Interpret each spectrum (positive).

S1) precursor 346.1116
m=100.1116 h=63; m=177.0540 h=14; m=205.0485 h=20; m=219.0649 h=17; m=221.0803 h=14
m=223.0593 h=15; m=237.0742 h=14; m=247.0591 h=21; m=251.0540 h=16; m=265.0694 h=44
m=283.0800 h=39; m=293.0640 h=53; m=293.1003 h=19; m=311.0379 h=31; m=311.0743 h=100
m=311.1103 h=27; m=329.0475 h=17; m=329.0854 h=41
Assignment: Composition C14H20NO9+; not identified further. Observed at 1.3 min.

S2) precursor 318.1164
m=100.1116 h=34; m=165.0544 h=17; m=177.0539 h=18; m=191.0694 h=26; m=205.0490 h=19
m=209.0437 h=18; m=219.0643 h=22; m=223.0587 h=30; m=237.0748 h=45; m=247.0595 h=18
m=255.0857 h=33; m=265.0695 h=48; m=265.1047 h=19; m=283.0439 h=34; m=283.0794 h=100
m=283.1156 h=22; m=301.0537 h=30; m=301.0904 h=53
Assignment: Composition C13H20NO8+; not identified further. Observed at 1.3 min.

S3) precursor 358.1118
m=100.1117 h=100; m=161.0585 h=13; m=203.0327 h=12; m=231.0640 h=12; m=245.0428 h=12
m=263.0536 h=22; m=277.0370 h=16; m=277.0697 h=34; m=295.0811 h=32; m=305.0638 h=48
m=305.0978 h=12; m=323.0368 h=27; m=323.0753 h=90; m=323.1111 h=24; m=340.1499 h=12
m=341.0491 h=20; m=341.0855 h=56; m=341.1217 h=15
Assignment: Composition C15H20NO9+; not identified further. Observed at 1.3 min.

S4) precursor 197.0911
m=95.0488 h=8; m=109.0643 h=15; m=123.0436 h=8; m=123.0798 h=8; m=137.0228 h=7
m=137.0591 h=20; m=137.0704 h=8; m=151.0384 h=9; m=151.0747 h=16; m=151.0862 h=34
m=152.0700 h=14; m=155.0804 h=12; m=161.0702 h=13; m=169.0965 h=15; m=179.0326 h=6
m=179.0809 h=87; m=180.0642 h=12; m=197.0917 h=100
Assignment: Composition C9H13N2O3+; not identified further. Observed at 1.4 min.

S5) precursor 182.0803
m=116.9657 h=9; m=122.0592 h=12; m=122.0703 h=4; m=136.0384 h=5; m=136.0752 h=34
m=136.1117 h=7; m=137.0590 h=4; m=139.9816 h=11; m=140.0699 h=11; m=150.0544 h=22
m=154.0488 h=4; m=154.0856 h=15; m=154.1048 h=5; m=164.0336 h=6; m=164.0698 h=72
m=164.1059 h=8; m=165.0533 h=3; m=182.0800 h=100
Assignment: Composition C9H12NO3+; not identified further. Observed at 1.4 min.

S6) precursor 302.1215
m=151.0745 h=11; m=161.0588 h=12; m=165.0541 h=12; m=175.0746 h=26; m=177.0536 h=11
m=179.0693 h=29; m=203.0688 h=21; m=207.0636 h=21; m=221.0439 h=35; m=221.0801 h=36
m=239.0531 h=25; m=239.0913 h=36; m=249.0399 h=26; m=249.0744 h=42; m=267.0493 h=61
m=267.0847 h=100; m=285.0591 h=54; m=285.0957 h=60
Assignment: Likely formula C13H16O7 ([M+NH4]+, ion C13H20NO7+). Observed at 1.4 min.

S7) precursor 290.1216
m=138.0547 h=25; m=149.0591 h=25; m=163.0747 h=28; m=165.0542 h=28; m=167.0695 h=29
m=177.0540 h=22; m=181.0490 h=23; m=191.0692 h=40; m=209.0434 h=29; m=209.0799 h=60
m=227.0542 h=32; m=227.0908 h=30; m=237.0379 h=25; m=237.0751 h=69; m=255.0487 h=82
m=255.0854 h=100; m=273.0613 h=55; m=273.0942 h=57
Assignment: Composition C12H20NO7+; not identified further. Observed at 1.5 min.

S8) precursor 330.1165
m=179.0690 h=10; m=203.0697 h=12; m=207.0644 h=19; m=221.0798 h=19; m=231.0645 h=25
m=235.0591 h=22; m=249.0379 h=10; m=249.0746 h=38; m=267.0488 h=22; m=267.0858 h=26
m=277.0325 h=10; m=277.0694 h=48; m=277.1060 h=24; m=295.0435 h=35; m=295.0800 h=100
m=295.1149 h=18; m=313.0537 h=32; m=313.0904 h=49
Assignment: Likely formula C14H16O8 ([M+NH4]+, ion C14H20NO8+). Observed at 1.5 min.

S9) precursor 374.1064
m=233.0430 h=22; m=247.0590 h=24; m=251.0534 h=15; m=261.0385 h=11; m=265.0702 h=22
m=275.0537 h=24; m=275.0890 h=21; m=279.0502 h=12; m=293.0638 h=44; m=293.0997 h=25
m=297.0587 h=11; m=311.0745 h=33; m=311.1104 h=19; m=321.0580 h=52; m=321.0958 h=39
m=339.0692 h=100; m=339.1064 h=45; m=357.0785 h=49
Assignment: Likely formula C15H16O10 ([M+NH4]+, ion C15H20NO10+). Observed at 1.5 min.

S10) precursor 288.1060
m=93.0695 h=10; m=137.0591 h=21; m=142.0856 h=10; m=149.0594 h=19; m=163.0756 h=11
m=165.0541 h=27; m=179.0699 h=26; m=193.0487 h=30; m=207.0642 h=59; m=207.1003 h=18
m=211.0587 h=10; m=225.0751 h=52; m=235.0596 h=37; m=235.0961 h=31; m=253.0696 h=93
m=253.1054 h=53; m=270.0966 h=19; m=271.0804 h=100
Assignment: Composition C12H18NO7+; not identified further. Observed at 1.5 min.

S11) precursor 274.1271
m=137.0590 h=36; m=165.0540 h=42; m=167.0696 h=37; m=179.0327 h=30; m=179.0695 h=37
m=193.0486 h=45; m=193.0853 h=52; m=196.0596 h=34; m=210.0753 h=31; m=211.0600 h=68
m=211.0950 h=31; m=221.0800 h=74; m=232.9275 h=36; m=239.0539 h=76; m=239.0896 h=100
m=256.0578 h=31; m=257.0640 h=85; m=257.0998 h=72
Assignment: Composition C12H20NO6+; not identified further. Observed at 1.6 min.

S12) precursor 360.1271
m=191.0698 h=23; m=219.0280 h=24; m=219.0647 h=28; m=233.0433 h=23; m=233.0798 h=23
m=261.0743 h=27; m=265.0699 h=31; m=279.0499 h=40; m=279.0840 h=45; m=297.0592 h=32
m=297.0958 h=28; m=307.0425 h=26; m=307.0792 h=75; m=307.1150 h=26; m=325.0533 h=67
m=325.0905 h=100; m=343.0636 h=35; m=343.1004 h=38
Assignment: Likely formula C15H18O9 ([M+NH4]+, ion C15H22NO9+). Observed at 1.6 min.

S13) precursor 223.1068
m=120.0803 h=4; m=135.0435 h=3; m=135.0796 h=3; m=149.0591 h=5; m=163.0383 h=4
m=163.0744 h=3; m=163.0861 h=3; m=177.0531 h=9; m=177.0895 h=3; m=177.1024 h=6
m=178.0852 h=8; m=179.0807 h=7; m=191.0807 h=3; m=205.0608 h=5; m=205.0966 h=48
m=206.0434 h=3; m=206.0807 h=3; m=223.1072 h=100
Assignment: Likely formula C11H14N2O3 ([M+H]+, ion C11H15N2O3+). Observed at 1.7 min.

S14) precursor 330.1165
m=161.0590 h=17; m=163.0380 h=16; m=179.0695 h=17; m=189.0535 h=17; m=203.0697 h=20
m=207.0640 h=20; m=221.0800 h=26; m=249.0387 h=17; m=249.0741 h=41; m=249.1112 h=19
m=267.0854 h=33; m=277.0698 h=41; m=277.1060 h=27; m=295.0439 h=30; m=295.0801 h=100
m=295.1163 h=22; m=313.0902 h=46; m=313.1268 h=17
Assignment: Likely formula C14H16O8 ([M+NH4]+, ion C14H20NO8+). Observed at 1.8 min.

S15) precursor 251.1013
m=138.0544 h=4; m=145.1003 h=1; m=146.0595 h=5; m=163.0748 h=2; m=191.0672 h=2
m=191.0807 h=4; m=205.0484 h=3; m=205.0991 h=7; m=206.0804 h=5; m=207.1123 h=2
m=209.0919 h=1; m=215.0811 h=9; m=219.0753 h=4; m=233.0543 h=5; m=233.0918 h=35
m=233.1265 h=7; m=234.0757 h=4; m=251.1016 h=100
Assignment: Composition C12H15N2O4+; not identified further. Observed at 1.9 min.

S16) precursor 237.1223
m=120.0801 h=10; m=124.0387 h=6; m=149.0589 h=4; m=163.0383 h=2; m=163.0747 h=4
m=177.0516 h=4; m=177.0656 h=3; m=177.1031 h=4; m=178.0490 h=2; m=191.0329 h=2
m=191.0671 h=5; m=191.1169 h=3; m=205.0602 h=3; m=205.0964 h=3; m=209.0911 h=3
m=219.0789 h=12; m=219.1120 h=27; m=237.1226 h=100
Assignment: Composition C12H17N2O3+; not identified further. Observed at 1.9 min.

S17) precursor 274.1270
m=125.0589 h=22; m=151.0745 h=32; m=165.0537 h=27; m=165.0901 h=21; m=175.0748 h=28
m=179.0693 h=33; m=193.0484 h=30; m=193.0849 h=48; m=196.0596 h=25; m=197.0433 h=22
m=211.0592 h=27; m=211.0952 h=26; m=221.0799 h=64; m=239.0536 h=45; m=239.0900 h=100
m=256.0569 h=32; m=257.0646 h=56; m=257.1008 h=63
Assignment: Composition C12H20NO6+; not identified further. Observed at 1.9 min.

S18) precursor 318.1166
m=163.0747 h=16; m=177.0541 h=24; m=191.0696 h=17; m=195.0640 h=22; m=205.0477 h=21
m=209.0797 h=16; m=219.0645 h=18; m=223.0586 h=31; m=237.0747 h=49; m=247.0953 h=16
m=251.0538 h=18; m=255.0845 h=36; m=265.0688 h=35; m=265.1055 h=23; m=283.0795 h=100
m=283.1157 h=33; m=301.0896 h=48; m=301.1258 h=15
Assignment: Likely formula C13H16O8 ([M+NH4]+, ion C13H20NO8+). Observed at 2.0 min.

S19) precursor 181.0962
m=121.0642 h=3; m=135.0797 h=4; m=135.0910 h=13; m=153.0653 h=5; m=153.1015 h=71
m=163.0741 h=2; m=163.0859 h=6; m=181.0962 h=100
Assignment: Composition C9H13N2O2+; not identified further. Observed at 2.0 min.

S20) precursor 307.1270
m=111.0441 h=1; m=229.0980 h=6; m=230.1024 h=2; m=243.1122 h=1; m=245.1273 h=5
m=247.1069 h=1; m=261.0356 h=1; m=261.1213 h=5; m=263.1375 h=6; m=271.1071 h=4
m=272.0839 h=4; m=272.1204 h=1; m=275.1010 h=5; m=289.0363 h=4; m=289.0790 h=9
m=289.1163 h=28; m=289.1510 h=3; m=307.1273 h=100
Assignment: Composition C15H19N2O5+; not identified further. Observed at 2.0 min.

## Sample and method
Source given for the study: environmental samples
Mass spectrometer: Q Exactive
Preparation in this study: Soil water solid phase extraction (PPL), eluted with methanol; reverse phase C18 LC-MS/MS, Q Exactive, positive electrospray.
Sample: method: C18 reverse phase, positive mode, Q Exactive; material: soil dissolved organic matter; extract: solid phase extraction (PPL), methanol
Title: Soil DOM
Repository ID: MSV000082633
